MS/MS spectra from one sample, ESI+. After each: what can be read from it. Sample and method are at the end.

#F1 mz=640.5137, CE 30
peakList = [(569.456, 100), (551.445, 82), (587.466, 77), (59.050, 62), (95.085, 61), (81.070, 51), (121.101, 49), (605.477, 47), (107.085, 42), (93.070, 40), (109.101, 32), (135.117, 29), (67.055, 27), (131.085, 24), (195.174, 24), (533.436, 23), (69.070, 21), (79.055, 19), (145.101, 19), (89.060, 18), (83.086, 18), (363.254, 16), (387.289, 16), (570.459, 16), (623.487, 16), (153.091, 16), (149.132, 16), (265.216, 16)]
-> Best ion formula, uncertain: C37H70NO7+. RT = 14.8 min.
Fragment ions: 59.050 = C3H7O+; 67.055 = C5H7+; 69.070 = C5H9+; 79.055 = C6H7+; 81.070 = C6H9+; 83.086 = C6H11+; 93.070 = C7H9+; 95.085 = C7H11+; 107.085 = C8H11+; 109.101 = C8H13+; 121.101 = C9H13+; 131.085 = C10H11+; 135.117 = C10H15+; 145.101 = C11H13+; 149.132 = C11H17+; 153.091 = C9H13O2+; 195.174 = C13H23O+; 265.216 = C17H29O2+; 551.445 = C37H59O3+ loss of H11NO4; 569.456 = C37H61O4+ loss of H9NO3; 587.466 = C37H63O5+ loss of 2 H2O + NH3; 605.477 = C37H65O6+ loss of H2O + NH3; 623.487 = C37H67O7+ loss of NH3

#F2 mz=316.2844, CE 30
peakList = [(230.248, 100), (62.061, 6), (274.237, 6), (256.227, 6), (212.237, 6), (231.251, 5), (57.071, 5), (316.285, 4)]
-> Composition C18H38NO3+; not identified further. RT = 14.9 min.
Fragment ions: 57.071 = C4H9+; 62.061 = C2H8NO+; 212.237 = C14H30N+; 230.248 = C14H32NO+ loss of C4H6O2; 256.227 = C15H30NO2+ loss of C3H8O; 274.237 = C15H32NO3+ loss of C3H6; 316.285 = C18H38NO3+ precursor

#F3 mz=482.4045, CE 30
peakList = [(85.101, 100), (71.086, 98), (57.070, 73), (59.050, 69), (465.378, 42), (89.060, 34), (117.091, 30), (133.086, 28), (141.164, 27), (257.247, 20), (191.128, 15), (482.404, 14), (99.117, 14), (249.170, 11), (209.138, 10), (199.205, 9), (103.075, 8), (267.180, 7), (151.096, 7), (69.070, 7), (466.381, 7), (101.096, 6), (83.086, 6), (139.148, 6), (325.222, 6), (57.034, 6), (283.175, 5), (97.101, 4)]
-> Likely formula C25H52O7 ([M+NH4]+, ion C25H56NO7+). Likely class: Organooxygen compounds. RT = 14.8 min.
Fragment ions: 57.034 = C3H5O+; 57.070 = C4H9+; 59.050 = C3H7O+; 69.070 = C5H9+; 71.086 = C5H11+; 83.086 = C6H11+; 85.101 = C6H13+; 97.101 = C7H13+; 99.117 = C7H15+; 101.096 = C6H13O+; 103.075 = C5H11O2+; 117.091 = C6H13O2+; 139.148 = C10H19+; 141.164 = C10H21+; 151.096 = C6H15O4+; 191.128 = C9H19O4+; 199.205 = C13H27O+; 209.138 = C9H21O5+; 249.170 = C12H25O5+; 257.247 = C16H33O2+; 267.180 = C12H27O6+; 283.175 = C12H27O7+; 325.222 = C15H33O7+; 465.378 = C25H53O7+ loss of NH3; 482.404 = C25H56NO7+ precursor
Possible structures for C25H52O7 [M+NH4]+ (probability): CCCCCCCCCCOCC(C)OCC(C)OCC(C)OCCOCCOCCO (in silico) (0.21); CCCCCCCCCCCCCOCCOCCOCCOCCOCCOCCO (0.03); not listed (0.76)

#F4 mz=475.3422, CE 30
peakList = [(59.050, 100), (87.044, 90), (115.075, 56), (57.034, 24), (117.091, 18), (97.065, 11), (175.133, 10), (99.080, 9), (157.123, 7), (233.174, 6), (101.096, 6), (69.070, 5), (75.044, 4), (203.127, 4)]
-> No annotation. RT = 14.8 min

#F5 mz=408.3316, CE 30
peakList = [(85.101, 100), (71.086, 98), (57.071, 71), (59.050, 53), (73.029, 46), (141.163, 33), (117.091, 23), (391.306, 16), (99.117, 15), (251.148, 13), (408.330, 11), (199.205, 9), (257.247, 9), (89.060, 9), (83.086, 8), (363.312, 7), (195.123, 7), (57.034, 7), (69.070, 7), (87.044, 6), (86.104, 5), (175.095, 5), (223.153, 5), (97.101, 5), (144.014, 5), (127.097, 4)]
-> Likely formula C21H42O6 ([M+NH4]+, ion C21H46NO6+). RT = 14.9 min.
Fragment ions: 57.034 = C3H5O+; 57.071 = C4H9+; 59.050 = C3H7O+; 69.070 = C5H9+; 71.086 = C5H11+; 73.029 = C3H5O2+; 83.086 = C6H11+; 85.101 = C6H13+; 87.044 = C4H7O2+; 97.101 = C7H13+; 99.117 = C7H15+; 117.091 = C6H13O2+; 141.163 = C10H21+; 195.123 = C8H19O5+; 199.205 = C13H27O+; 223.153 = C10H23O5+; 251.148 = C11H23O6+; 257.247 = C16H33O2+; 363.312 = C20H43O5+ loss of CH3NO; 391.306 = C21H43O6+ loss of NH3; 408.330 = C21H46NO6+ precursor

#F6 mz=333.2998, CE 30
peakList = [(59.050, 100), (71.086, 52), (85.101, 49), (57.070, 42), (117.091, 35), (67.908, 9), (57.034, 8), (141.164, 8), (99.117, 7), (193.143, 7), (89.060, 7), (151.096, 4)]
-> Likely formula C19H40O4 ([M+H]+, ion C19H41O4+). RT = 14.8 min.
Fragment ions: 57.034 = C3H5O+; 57.070 = C4H9+; 59.050 = C3H7O+; 71.086 = C5H11+; 85.101 = C6H13+; 99.117 = C7H15+; 117.091 = C6H13O2+; 141.164 = C10H21+; 151.096 = C6H15O4+; 193.143 = C9H21O4+

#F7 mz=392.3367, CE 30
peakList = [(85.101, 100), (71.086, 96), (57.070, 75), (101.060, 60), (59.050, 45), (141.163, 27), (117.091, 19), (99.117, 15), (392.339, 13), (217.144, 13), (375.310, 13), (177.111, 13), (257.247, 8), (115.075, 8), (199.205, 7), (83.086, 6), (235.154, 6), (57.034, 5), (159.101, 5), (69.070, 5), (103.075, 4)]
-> Likely formula C21H42O5 ([M+NH4]+, ion C21H46NO5+). RT = 14.8 min.
Fragment ions: 57.034 = C3H5O+; 57.070 = C4H9+; 59.050 = C3H7O+; 69.070 = C5H9+; 71.086 = C5H11+; 83.086 = C6H11+; 85.101 = C6H13+; 99.117 = C7H15+; 101.060 = C5H9O2+; 103.075 = C5H11O2+; 115.075 = C6H11O2+; 117.091 = C6H13O2+; 141.163 = C10H21+; 159.101 = C8H15O3+; 199.205 = C13H27O+; 235.154 = C11H23O5+; 257.247 = C16H33O2+; 375.310 = C21H43O5+ loss of NH3; 392.339 = C21H46NO5+ precursor

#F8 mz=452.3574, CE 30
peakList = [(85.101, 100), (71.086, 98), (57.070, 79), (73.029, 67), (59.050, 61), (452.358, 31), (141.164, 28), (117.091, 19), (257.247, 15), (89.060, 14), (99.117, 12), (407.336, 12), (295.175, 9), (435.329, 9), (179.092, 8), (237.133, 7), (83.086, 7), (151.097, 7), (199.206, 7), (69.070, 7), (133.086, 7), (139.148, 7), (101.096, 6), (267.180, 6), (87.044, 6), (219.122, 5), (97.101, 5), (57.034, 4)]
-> Likely formula C23H46O7 ([M+NH4]+, ion C23H50NO7+). RT = 14.8 min.
Fragment ions: 57.034 = C3H5O+; 57.070 = C4H9+; 59.050 = C3H7O+; 69.070 = C5H9+; 71.086 = C5H11+; 73.029 = C3H5O2+; 83.086 = C6H11+; 85.101 = C6H13+; 87.044 = C4H7O2+; 89.060 = C4H9O2+; 97.101 = C7H13+; 99.117 = C7H15+; 101.096 = C6H13O+; 117.091 = C6H13O2+; 139.148 = C10H19+; 141.164 = C10H21+; 151.097 = C6H15O4+; 179.092 = C7H15O5+; 199.206 = C13H27O+; 219.122 = C10H19O5+; 237.133 = C10H21O6+; 257.247 = C16H33O2+; 267.180 = C12H27O6+; 295.175 = C13H27O7+; 407.336 = C22H47O6+ loss of CH3NO; 452.358 = C23H50NO7+ precursor

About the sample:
MS platform: Thermo Scientific Q Exactive Plus
MassIVE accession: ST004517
